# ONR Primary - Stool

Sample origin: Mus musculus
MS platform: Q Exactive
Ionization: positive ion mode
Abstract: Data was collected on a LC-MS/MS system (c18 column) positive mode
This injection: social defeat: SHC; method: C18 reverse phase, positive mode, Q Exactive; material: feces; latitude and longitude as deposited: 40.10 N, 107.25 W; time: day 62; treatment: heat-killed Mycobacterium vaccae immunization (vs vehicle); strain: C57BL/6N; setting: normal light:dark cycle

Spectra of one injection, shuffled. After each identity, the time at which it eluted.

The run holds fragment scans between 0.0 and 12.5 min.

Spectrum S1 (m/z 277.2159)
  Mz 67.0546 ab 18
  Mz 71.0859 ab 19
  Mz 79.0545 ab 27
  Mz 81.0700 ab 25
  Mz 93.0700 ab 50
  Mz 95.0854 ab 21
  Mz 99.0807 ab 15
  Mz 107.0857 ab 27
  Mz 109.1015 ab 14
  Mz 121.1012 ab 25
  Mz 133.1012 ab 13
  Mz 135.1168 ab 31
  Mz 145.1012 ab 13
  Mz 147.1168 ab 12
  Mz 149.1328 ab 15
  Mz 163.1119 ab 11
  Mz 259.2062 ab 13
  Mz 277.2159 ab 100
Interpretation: Composition C18H29O2+; not identified further. tR 6.4 min.
Peak formulas, by exact mass: 277.2159 precursor | 259.2062 C18H27O+ (H2O lost) | 163.1119 C11H15O+ (C7H14O lost) | 149.1328 C11H17+ (C7H12O2 lost) | 147.1168 C11H15+ (C7H14O2 lost) | 145.1012 C11H13+ (C7H16O2 lost) | 135.1168 C10H15+ (C8H14O2 lost) | 133.1012 C10H13+ (C8H16O2 lost) | 121.1012 C9H13+ (C9H16O2 lost) | 109.1015 C8H13+ (C10H16O2 lost) | 107.0857 C8H11+ (C10H18O2 lost) | 99.0807 C6H11O+ (C12H18O lost) | 95.0854 C7H11+ (C11H18O2 lost) | 93.0700 C7H9+ (C11H20O2 lost) | 81.0700 C6H9+ (C12H20O2 lost) | 79.0545 C6H7+ (C12H22O2 lost) | 71.0859 C5H11+ | 67.0546 C5H7+

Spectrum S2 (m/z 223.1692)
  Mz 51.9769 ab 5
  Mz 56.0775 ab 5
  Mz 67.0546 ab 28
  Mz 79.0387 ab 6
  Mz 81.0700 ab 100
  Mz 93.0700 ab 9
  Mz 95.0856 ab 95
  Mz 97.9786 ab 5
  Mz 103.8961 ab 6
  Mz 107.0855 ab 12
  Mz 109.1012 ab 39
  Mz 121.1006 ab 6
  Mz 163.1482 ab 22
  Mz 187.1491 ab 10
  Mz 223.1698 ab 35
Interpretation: Composition C14H23O2+; not identified further. tR 6.3 min.
Peak formulas, by exact mass: 223.1698 precursor | 187.1491 C14H19+ (2 H2O lost) | 163.1482 C12H19+ (C2H4O2 lost) | 121.1006 C9H13+ (C5H10O2 lost) | 109.1012 C8H13+ (C6H10O2 lost) | 107.0855 C8H11+ (C6H12O2 lost) | 95.0856 C7H11+ (C7H12O2 lost) | 93.0700 C7H9+ (C7H14O2 lost) | 81.0700 C6H9+ (C8H14O2 lost) | 67.0546 C5H7+ (C9H16O2 lost)

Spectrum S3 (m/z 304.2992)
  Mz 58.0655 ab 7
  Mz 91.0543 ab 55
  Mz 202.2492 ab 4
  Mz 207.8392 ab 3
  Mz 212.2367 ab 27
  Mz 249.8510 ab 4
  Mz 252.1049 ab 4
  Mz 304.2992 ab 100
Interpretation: [M]+ of C21H38N: Benzododecinium, CCCCCCCCCCCC[N+](C)(C)Cc1ccccc1, or an isomer much like it. Class: Benzene and substituted derivatives. tR 6.2 min.
Candidates for C21H38N [M]+, with the chance of each: Benzododecinium, CCCCCCCCCCCC[N+](C)(C)Cc1ccccc1 (95%) | other (5%)
Peak formulas, by exact mass: 304.2992 precursor | 212.2367 C14H30N+ (C7H8 lost) | 91.0543 C7H7+ | 58.0655 C3H8N+

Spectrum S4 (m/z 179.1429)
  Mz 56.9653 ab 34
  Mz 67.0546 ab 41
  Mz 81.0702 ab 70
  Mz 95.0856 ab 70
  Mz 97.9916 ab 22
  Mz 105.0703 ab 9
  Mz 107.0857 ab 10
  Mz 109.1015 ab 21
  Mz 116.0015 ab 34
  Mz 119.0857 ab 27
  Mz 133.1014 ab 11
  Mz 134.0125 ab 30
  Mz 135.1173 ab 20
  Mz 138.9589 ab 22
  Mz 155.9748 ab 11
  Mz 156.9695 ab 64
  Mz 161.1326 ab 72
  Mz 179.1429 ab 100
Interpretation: Composition C12H19O+; not identified further. tR 6.5 min.
Peak formulas, by exact mass: 179.1429 precursor | 161.1326 C12H17+ (H2O lost) | 135.1173 C10H15+ (C2H4O lost) | 133.1014 C10H13+ (C2H6O lost) | 119.0857 C9H11+ (C3H8O lost) | 109.1015 C8H13+ (C4H6O lost) | 107.0857 C8H11+ (C4H8O lost) | 105.0703 C8H9+ (C4H10O lost) | 95.0856 C7H11+ (C5H8O lost) | 81.0702 C6H9+ (C6H10O lost) | 67.0546 C5H7+ (C7H12O lost)

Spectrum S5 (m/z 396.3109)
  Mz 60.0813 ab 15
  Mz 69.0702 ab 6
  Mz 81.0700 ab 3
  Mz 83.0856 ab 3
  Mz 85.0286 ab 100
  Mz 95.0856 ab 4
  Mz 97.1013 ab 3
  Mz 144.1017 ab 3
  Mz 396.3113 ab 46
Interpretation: Composition C23H42NO4+; not identified further. tR 5.9 min.
Peak formulas, by exact mass: 396.3113 precursor | 85.0286 C4H5O2+ | 69.0702 C5H9+ | 60.0813 C3H10N+

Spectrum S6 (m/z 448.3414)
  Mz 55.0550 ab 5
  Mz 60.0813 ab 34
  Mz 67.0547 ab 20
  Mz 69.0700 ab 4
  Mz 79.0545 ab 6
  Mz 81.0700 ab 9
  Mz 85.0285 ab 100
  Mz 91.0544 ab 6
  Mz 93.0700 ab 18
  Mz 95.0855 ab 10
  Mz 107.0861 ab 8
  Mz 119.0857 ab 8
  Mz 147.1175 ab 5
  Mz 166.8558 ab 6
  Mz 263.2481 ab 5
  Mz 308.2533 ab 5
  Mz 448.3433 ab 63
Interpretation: CAR 20:4, C27H45NO4, [M+H]+ (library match). Double-bond position and branching are not determined. Compound class: acylcarnitine. tR 6.4 min.
Peak formulas, by exact mass: 448.3433 precursor | 119.0857 C9H11+ | 107.0861 C8H11+ | 95.0855 C7H11+ | 93.0700 C7H9+ | 91.0544 C7H7+ | 85.0285 C4H5O2+ | 81.0700 C6H9+ | 79.0545 C6H7+ | 69.0700 C5H9+ | 67.0547 C5H7+ | 60.0813 C3H10N+

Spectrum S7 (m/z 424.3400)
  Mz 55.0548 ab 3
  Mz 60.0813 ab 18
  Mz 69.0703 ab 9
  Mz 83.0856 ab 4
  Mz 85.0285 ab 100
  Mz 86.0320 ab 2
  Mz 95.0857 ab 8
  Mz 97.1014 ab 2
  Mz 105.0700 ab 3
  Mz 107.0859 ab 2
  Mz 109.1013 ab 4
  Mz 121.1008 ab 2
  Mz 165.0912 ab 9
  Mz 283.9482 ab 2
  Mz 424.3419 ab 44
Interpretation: Composition C25H46NO4+; not identified further. tR 6.4 min.
Peak formulas, by exact mass: 424.3419 precursor | 165.0912 C10H13O2+ | 109.1013 C8H13+ | 95.0857 C7H11+ | 85.0285 C4H5O2+ | 69.0703 C5H9+ | 60.0813 C3H10N+

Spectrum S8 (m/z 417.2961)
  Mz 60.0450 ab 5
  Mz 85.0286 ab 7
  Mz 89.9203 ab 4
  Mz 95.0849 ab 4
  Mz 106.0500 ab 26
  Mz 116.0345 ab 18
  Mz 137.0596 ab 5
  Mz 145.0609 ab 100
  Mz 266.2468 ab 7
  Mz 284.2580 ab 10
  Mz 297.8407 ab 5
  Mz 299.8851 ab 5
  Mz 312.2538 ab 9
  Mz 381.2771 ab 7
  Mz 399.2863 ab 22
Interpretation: Ion C21H41N2O6+, likely [M+H]+ of C21H40N2O6; structure open. Class: Carboxylic acids and derivatives. tR 6.0 min.
Candidates for C21H40N2O6 [M+H]+, with the chance of each: CCCCCCCCCCCCCC(O)CC(=O)NCC(=O)NC(CO)C(=O)O (in silico) (15%) | CC(C)CCCCCCCCCCC(O)CC(=O)NCC(=O)NC(CO)C(=O)O (in silico) (6%) | other (79%)
Peak formulas, by exact mass: 399.2863 C21H39N2O5+ (H2O lost) | 312.2538 C18H34NO3+ (C3H7NO3 lost) | 284.2580 C17H34NO2+ (C4H7NO4 lost) | 145.0609 C5H9N2O3+ | 137.0596 C8H9O2+ | 116.0345 C4H6NO3+ | 106.0500 C3H8NO3+ | 95.0849 C7H11+ | 85.0286 C4H5O2+ | 60.0450 C2H6NO+

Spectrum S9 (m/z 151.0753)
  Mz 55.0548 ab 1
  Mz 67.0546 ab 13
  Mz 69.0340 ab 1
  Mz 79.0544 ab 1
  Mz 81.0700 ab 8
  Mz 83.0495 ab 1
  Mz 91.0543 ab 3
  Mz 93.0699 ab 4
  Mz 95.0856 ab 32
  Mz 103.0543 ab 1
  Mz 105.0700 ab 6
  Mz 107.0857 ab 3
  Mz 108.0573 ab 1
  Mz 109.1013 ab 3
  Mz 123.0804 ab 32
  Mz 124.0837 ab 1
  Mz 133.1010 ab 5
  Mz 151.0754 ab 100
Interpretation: Composition C9H11O2+; not identified further. tR 6.5 min.
Peak formulas, by exact mass: 151.0754 precursor | 123.0804 C8H11O+ (CO lost) | 107.0857 C8H11+ (CO2 lost) | 105.0700 C8H9+ (CH2O2 lost) | 95.0856 C7H11+ (C2O2 lost) | 93.0699 C7H9+ (C2H2O2 lost) | 91.0543 C7H7+ (C2H4O2 lost) | 81.0700 C6H9+ (C3H2O2 lost) | 79.0544 C6H7+ (C3H4O2 lost) | 67.0546 C5H7+ (C4H4O2 lost)

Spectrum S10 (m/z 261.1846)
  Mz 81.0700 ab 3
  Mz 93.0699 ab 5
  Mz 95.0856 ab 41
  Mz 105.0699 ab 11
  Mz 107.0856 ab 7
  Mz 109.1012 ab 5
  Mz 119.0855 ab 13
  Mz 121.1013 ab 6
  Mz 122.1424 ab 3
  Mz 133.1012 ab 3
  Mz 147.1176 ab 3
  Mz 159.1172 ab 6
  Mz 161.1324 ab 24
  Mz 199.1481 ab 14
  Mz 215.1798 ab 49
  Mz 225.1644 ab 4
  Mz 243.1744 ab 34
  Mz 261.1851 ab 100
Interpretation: Composition C17H25O2+; not identified further. tR 6.0 min.
Candidates for C17H24O2 [M+H]+, with the chance of each: C=C1CCCC2(C)CC3OC(=O)C4(CC4C)C3CC12 (15%) | C=C1CCCC2(C)CC3OC(=O)C(=CCC)C3CC12 (3%) | C=C1CCC2C(C)C(=O)OC2C2(C)C(=C)CCC12C (3%) | other (79%)
Peak formulas, by exact mass: 261.1851 precursor | 243.1744 C17H23O+ (H2O lost) | 225.1644 C17H21+ (2 H2O lost) | 215.1798 C16H23+ (CH2O2 lost) | 199.1481 C15H19+ (C2H6O2 lost) | 161.1324 C12H17+ (C5H8O2 lost) | 159.1172 C12H15+ (C5H10O2 lost) | 147.1176 C11H15+ (C6H10O2 lost) | 133.1012 C10H13+ (C7H12O2 lost) | 121.1013 C9H13+ (C8H12O2 lost) | 119.0855 C9H11+ (C8H14O2 lost) | 109.1012 C8H13+ (C9H12O2 lost) | 107.0856 C8H11+ (C9H14O2 lost) | 105.0699 C8H9+ (C9H16O2 lost) | 95.0856 C7H11+ (C10H14O2 lost) | 93.0699 C7H9+ (C10H16O2 lost) | 81.0700 C6H9+ (C11H16O2 lost)

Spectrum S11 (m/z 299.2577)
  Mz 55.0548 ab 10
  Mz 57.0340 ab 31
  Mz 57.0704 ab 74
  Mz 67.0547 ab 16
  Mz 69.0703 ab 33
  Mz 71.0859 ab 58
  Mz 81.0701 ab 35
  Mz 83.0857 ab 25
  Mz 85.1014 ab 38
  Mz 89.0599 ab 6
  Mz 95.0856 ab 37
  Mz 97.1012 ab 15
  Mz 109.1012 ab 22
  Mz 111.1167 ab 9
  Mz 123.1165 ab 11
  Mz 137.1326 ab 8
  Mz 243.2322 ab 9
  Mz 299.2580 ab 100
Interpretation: Composition C18H35O3+; not identified further. Class: Glycerolipids. tR 5.6 min.
Peak formulas, by exact mass: 299.2580 precursor | 243.2322 C15H31O2+ (C3H4O lost) | 137.1326 C10H17+ (C8H18O3 lost) | 123.1165 C9H15+ (C9H20O3 lost) | 111.1167 C8H15+ (C10H20O3 lost) | 109.1012 C8H13+ (C10H22O3 lost) | 97.1012 C7H13+ | 95.0856 C7H11+ | 85.1014 C6H13+ | 83.0857 C6H11+ | 81.0701 C6H9+ | 71.0859 C5H11+ | 69.0703 C5H9+ | 67.0547 C5H7+ | 57.0704 C4H9+ | 57.0340 C3H5O+ | 55.0548 C4H7+

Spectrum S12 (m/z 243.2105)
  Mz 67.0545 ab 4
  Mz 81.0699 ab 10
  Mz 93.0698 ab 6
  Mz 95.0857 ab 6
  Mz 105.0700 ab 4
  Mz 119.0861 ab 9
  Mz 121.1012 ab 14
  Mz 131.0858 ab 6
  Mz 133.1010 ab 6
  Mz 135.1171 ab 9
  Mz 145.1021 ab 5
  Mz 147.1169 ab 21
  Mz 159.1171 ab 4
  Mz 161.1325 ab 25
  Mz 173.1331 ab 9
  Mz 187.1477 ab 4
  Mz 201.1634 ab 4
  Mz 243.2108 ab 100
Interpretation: Composition C18H27+; not identified further. tR 6.2 min.
Candidates for C18H28O [M+H-H2O]+, with the chance of each: CCC=CCC=CCC=CC=CC(O)CC=CCC (in silico) (4%) | CCC=CCC=CC=CC(O)CC=CCC=CCC (in silico) (3%) | CCC=CCC=CCC=CCC=CC=CC(O)CC (in silico) (3%) | other (90%)
Peak formulas, by exact mass: 243.2108 precursor | 201.1634 C15H21+ (C3H6 lost) | 187.1477 C14H19+ (C4H8 lost) | 173.1331 C13H17+ (C5H10 lost) | 161.1325 C12H17+ (C6H10 lost) | 159.1171 C12H15+ (C6H12 lost) | 147.1169 C11H15+ (C7H12 lost) | 145.1021 C11H13+ (C7H14 lost) | 135.1171 C10H15+ (C8H12 lost) | 133.1010 C10H13+ (C8H14 lost) | 131.0858 C10H11+ (C8H16 lost) | 121.1012 C9H13+ (C9H14 lost) | 119.0861 C9H11+ (C9H16 lost) | 105.0700 C8H9+ (C10H18 lost) | 95.0857 C7H11+ (C11H16 lost) | 93.0698 C7H9+ (C11H18 lost) | 81.0699 C6H9+ (C12H18 lost) | 67.0545 C5H7+ (C13H20 lost)

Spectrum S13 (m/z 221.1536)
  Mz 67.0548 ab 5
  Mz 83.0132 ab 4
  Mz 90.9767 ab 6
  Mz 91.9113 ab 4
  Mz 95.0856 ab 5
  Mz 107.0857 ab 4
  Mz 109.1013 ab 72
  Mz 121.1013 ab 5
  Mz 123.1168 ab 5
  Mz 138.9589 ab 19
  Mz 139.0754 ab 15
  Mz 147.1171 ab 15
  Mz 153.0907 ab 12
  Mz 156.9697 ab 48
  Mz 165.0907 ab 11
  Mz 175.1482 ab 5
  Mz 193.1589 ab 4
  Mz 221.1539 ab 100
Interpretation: Composition C14H21O2+; not identified further. tR 5.9 min.
Peak formulas, by exact mass: 221.1539 precursor | 193.1589 C13H21O+ (CO lost) | 175.1482 C13H19+ (CH2O2 lost) | 165.0907 C10H13O2+ (C4H8 lost) | 153.0907 C9H13O2+ (C5H8 lost) | 147.1171 C11H15+ (C3H6O2 lost) | 139.0754 C8H11O2+ (C6H10 lost) | 123.1168 C9H15+ (C5H6O2 lost) | 121.1013 C9H13+ (C5H8O2 lost) | 109.1013 C8H13+ (C6H8O2 lost) | 107.0857 C8H11+ (C6H10O2 lost) | 95.0856 C7H11+ (C7H10O2 lost) | 83.0132 C4H3O2+ (C10H18 lost) | 67.0548 C5H7+ (C9H14O2 lost)

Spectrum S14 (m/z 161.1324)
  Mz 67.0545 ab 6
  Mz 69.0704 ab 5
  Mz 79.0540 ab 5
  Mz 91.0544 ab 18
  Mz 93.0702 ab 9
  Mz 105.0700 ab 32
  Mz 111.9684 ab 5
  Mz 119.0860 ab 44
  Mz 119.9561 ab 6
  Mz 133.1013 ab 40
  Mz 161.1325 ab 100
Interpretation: Composition C12H17+; not identified further. tR 6.5 min.
Peak formulas, by exact mass: 161.1325 precursor | 133.1013 C10H13+ (C2H4 lost) | 119.0860 C9H11+ (C3H6 lost) | 105.0700 C8H9+ (C4H8 lost) | 93.0702 C7H9+ (C5H8 lost) | 91.0544 C7H7+ (C5H10 lost) | 79.0540 C6H7+ (C6H10 lost) | 69.0704 C5H9+ (C7H8 lost) | 67.0545 C5H7+ (C7H10 lost)

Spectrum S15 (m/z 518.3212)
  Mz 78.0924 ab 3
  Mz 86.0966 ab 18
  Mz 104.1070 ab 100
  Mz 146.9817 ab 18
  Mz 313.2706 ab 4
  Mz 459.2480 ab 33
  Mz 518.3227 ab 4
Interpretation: [M+Na]+ of LPC 16:0, C24H50NO7P; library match, given at the level the spectrum supports. The spectrum gives chain length, not branching or attachment site. tR 6.2 min.
Peak formulas, by exact mass: 518.3227 precursor | 459.2480 C21H41NaO7P+ (C3H9N lost) | 146.9817 C2H5NaO4P+ | 104.1070 C5H14NO+ | 86.0966 C5H12N+

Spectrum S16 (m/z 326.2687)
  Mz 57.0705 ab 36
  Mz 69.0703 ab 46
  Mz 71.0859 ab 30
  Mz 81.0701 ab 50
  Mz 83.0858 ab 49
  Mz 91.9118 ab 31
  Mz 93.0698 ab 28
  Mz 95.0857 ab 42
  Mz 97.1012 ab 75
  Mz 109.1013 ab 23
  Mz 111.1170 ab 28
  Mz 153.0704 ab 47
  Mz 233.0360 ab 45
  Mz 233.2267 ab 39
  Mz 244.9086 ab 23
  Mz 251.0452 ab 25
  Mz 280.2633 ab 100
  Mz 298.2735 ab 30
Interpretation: Composition C19H36NO3+; not identified further. tR 6.3 min.
Peak formulas, by exact mass: 298.2735 C18H36NO2+ (CO lost) | 280.2633 C18H34NO+ (CH2O2 lost) | 233.2267 C17H29+ (C2H7NO3 lost) | 111.1170 C8H15+ | 109.1013 C8H13+ | 97.1012 C7H13+ | 95.0857 C7H11+ | 93.0698 C7H9+ | 83.0858 C6H11+ | 81.0701 C6H9+ | 71.0859 C5H11+ | 69.0703 C5H9+ | 57.0705 C4H9+

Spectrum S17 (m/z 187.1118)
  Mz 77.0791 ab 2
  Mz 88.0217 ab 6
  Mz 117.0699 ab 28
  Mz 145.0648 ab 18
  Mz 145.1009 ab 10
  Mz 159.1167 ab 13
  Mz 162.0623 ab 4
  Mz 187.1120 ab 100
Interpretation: Composition C13H15O+; not identified further. tR 6.1 min.
Peak formulas, by exact mass: 187.1120 precursor | 159.1167 C12H15+ (CO lost) | 145.1009 C11H13+ (C2H2O lost) | 145.0648 C10H9O+ (C3H6 lost) | 117.0699 C9H9+ (C4H6O lost)

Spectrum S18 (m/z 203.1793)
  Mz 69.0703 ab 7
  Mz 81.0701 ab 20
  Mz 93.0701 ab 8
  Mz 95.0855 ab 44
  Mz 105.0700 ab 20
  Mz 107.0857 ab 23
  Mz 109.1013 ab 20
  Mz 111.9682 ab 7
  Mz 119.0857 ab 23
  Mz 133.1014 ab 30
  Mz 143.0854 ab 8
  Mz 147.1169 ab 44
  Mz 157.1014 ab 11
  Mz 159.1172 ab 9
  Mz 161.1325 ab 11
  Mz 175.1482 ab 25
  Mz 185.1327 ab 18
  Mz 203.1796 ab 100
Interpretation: Composition C15H23+; not identified further. tR 6.0 min.
Peak formulas, by exact mass: 203.1796 precursor | 175.1482 C13H19+ (C2H4 lost) | 161.1325 C12H17+ (C3H6 lost) | 159.1172 C12H15+ (C3H8 lost) | 147.1169 C11H15+ (C4H8 lost) | 133.1014 C10H13+ (C5H10 lost) | 119.0857 C9H11+ (C6H12 lost) | 109.1013 C8H13+ (C7H10 lost) | 107.0857 C8H11+ (C7H12 lost) | 105.0700 C8H9+ (C7H14 lost) | 95.0855 C7H11+ (C8H12 lost) | 93.0701 C7H9+ (C8H14 lost) | 81.0701 C6H9+ (C9H14 lost) | 69.0703 C5H9+ (C10H14 lost)

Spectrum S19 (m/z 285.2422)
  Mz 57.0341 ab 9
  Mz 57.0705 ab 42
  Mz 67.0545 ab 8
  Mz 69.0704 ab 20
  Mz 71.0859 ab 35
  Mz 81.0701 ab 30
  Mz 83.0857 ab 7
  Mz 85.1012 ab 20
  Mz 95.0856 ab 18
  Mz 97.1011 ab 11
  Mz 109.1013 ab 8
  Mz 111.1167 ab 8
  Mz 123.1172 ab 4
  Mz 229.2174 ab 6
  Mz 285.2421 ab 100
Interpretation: C17H34O4, seen as [M+H-H2O]+: MG 14:0. Branching and the place of the chain on the backbone are not determined. tR 5.9 min.
Peak formulas, by exact mass: 285.2421 precursor | 123.1172 C9H15+ (C8H18O3 lost) | 111.1167 C8H15+ (C9H18O3 lost) | 109.1013 C8H13+ (C9H20O3 lost) | 97.1011 C7H13+ (C10H20O3 lost) | 95.0856 C7H11+ (C10H22O3 lost) | 85.1012 C6H13+ | 83.0857 C6H11+ | 81.0701 C6H9+ | 71.0859 C5H11+ | 69.0704 C5H9+ | 67.0545 C5H7+ | 57.0705 C4H9+ | 57.0341 C3H5O+

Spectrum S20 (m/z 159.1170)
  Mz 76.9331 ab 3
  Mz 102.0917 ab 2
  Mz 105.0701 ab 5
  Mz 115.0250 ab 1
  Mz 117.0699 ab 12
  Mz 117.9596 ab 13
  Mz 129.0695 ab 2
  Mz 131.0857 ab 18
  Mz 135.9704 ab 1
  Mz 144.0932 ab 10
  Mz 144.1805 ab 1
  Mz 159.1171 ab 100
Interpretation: Composition C12H15+; not identified further. tR 5.6 min.
Peak formulas, by exact mass: 159.1171 precursor | 144.0932 C11H12+• | 131.0857 C10H11+ (C2H4 lost) | 129.0695 C10H9+ (C2H6 lost) | 117.0699 C9H9+ (C3H6 lost) | 105.0701 C8H9+ (C4H6 lost)

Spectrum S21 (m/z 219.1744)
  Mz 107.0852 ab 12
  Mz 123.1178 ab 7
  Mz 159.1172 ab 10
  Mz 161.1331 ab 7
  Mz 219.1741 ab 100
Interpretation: Composition C15H23O+; not identified further. tR 6.0 min.
Candidates for C15H22O [M+H]+, with the chance of each: 6-(2,6,6-trimethylcyclohexen-1-yl)hexa-3,5-dien-2-one, CC(=O)C=CC=CC1=C(C)CCCC1(C)C (7%) | C#CCC(C)C1=CCC2C(O)CCCC12C (4%) | other (89%)
Peak formulas, by exact mass: 219.1741 precursor | 161.1331 C12H17+ (C3H6O lost) | 159.1172 C12H15+ (C3H8O lost) | 123.1178 C9H15+ (C6H8O lost) | 107.0852 C8H11+ (C7H12O lost)

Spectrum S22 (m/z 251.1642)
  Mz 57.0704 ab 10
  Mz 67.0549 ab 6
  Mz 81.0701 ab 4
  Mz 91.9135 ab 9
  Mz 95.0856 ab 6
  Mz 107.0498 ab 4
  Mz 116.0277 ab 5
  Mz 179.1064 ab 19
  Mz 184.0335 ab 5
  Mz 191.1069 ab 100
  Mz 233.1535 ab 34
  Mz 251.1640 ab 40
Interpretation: Ion C15H23O3+, likely [M+H]+ of C15H22O3; structure open. tR 5.7 min.
Peak formulas, by exact mass: 251.1640 precursor | 233.1535 C15H21O2+ (H2O lost) | 191.1069 C12H15O2+ (C3H8O lost) | 179.1064 C11H15O2+ (C4H8O lost) | 107.0498 C7H7O+ (C8H16O2 lost) | 95.0856 C7H11+ (C8H12O3 lost) | 81.0701 C6H9+ (C9H14O3 lost) | 67.0549 C5H7+ (C10H16O3 lost) | 57.0704 C4H9+ (C11H14O3 lost)

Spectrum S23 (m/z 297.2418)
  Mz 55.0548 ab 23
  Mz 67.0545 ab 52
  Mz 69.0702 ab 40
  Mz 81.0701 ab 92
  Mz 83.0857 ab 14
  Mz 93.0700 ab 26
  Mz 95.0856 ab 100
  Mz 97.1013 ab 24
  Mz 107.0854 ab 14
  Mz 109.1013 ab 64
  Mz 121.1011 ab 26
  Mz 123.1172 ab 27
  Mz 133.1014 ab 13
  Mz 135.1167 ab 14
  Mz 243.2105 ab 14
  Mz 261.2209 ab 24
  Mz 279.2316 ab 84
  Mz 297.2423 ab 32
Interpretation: Composition C18H33O3+; not identified further. tR 6.2 min.
Peak formulas, by exact mass: 297.2423 precursor | 279.2316 C18H31O2+ (H2O lost) | 261.2209 C18H29O+ (2 H2O lost) | 243.2105 C18H27+ (3 H2O lost) | 135.1167 C10H15+ (C8H18O3 lost) | 133.1014 C10H13+ (C8H20O3 lost) | 123.1172 C9H15+ (C9H18O3 lost) | 121.1011 C9H13+ (C9H20O3 lost) | 109.1013 C8H13+ (C10H20O3 lost) | 107.0854 C8H11+ (C10H22O3 lost) | 97.1013 C7H13+ | 95.0856 C7H11+ | 93.0700 C7H9+ | 83.0857 C6H11+ | 81.0701 C6H9+ | 69.0702 C5H9+ | 67.0545 C5H7+ | 55.0548 C4H7+

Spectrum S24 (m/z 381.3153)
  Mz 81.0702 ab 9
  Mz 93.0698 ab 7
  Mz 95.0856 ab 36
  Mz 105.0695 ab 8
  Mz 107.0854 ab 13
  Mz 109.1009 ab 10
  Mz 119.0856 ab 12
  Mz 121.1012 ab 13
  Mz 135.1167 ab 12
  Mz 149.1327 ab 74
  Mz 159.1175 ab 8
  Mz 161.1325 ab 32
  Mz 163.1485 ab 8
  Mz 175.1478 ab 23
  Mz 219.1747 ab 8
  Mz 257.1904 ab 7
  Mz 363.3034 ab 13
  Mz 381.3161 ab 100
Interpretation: Composition C27H41O+; not identified further. tR 6.1 min.
Peak formulas, by exact mass: 381.3161 precursor | 363.3034 C27H39+ (H2O lost) | 257.1904 C18H25O+ (C9H16 lost) | 219.1747 C15H23O+ (C12H18 lost) | 175.1478 C13H19+ | 163.1485 C12H19+ | 161.1325 C12H17+ | 159.1175 C12H15+ | 149.1327 C11H17+ | 135.1167 C10H15+ | 121.1012 C9H13+ | 119.0856 C9H11+ | 109.1009 C8H13+ | 107.0854 C8H11+ | 105.0695 C8H9+ | 95.0856 C7H11+ | 93.0698 C7H9+ | 81.0702 C6H9+

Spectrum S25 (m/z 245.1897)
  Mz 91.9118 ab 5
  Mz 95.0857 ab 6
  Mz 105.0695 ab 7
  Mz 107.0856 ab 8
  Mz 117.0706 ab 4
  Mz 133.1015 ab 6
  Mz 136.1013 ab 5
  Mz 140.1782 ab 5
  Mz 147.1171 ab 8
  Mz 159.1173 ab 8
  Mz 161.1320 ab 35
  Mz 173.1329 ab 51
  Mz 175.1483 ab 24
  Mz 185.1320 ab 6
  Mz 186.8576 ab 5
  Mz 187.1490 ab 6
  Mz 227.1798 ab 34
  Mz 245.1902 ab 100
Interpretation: Composition C17H25O+; not identified further. tR 6.2 min.
Peak formulas, by exact mass: 245.1902 precursor | 227.1798 C17H23+ (H2O lost) | 187.1490 C14H19+ (C3H6O lost) | 185.1320 C14H17+ (C3H8O lost) | 175.1483 C13H19+ (C4H6O lost) | 173.1329 C13H17+ (C4H8O lost) | 161.1320 C12H17+ (C5H8O lost) | 159.1173 C12H15+ (C5H10O lost) | 147.1171 C11H15+ (C6H10O lost) | 133.1015 C10H13+ (C7H12O lost) | 117.0706 C9H9+ (C8H16O lost) | 107.0856 C8H11+ (C9H14O lost) | 105.0695 C8H9+ (C9H16O lost) | 95.0857 C7H11+ (C10H14O lost)

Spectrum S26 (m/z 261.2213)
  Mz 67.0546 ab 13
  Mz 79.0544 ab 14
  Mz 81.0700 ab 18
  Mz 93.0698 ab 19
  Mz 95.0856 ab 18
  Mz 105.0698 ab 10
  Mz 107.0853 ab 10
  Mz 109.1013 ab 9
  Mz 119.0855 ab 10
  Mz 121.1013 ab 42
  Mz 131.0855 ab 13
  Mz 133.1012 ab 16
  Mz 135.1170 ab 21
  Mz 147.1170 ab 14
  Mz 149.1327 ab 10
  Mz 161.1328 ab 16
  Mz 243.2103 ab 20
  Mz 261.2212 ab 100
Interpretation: Composition C18H29O+; not identified further. tR 6.2 min.
Peak formulas, by exact mass: 261.2212 precursor | 243.2103 C18H27+ (H2O lost) | 161.1328 C12H17+ (C6H12O lost) | 149.1327 C11H17+ (C7H12O lost) | 147.1170 C11H15+ (C7H14O lost) | 135.1170 C10H15+ (C8H14O lost) | 133.1012 C10H13+ (C8H16O lost) | 131.0855 C10H11+ (C8H18O lost) | 121.1013 C9H13+ (C9H16O lost) | 119.0855 C9H11+ (C9H18O lost) | 109.1013 C8H13+ (C10H16O lost) | 107.0853 C8H11+ (C10H18O lost) | 105.0698 C8H9+ (C10H20O lost) | 95.0856 C7H11+ (C11H18O lost) | 93.0698 C7H9+ (C11H20O lost) | 81.0700 C6H9+ (C12H20O lost) | 79.0544 C6H7+ (C12H22O lost) | 67.0546 C5H7+ (C13H22O lost)

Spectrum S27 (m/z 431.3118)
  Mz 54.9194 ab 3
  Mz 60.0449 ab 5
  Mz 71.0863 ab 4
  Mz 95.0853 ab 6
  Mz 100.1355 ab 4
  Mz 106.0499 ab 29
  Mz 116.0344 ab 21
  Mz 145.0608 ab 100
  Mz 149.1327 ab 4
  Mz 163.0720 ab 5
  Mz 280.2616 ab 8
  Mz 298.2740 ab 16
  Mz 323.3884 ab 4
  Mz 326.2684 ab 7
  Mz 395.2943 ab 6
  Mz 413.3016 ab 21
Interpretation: Ion C22H43N2O6+, likely [M+H]+ of C22H42N2O6; structure open. Class: Carboxylic acids and derivatives. tR 6.2 min.
Candidates for C22H42N2O6 [M+H]+, with the chance of each: N-3-hydroxy-13-methyl-hexadecanoyl glycyl-serine, CC(C)CCCCCCCCCCCC(O)CC(=O)NCC(=O)NC(CO)C(=O)O (30%) | CCCCCCCCCCCCCCC(O)CC(=O)NCC(=O)NC(CO)C(=O)O (in silico) (3%) | CCCC(C)CCCCCCCCCC(O)CC(=O)NCC(=O)NC(CO)C(=O)O (3%) | other (64%)
Peak formulas, by exact mass: 413.3016 C22H41N2O5+ (H2O lost) | 326.2684 C19H36NO3+ (C3H7NO3 lost) | 298.2740 C18H36NO2+ (C4H7NO4 lost) | 163.0720 C5H11N2O4+ | 145.0608 C5H9N2O3+ | 116.0344 C4H6NO3+ | 106.0499 C3H8NO3+ | 95.0853 C7H11+ | 60.0449 C2H6NO+

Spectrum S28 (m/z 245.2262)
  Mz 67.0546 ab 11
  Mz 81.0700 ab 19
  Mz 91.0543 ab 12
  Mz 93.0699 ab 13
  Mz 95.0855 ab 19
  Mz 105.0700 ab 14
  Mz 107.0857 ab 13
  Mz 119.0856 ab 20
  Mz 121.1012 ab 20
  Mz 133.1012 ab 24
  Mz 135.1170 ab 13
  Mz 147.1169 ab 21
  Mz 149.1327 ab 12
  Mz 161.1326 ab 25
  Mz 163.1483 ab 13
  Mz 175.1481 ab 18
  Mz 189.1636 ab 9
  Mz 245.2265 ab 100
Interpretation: Composition C18H29+; not identified further. tR 6.4 min.
Peak formulas, by exact mass: 245.2265 precursor | 189.1636 C14H21+ (C4H8 lost) | 175.1481 C13H19+ (C5H10 lost) | 163.1483 C12H19+ (C6H10 lost) | 161.1326 C12H17+ (C6H12 lost) | 149.1327 C11H17+ (C7H12 lost) | 147.1169 C11H15+ (C7H14 lost) | 135.1170 C10H15+ (C8H14 lost) | 133.1012 C10H13+ (C8H16 lost) | 121.1012 C9H13+ (C9H16 lost) | 119.0856 C9H11+ (C9H18 lost) | 107.0857 C8H11+ (C10H18 lost) | 105.0700 C8H9+ (C10H20 lost) | 95.0855 C7H11+ (C11H18 lost) | 93.0699 C7H9+ (C11H20 lost) | 91.0543 C7H7+ (C11H22 lost) | 81.0700 C6H9+ (C12H20 lost) | 67.0546 C5H7+ (C13H22 lost)
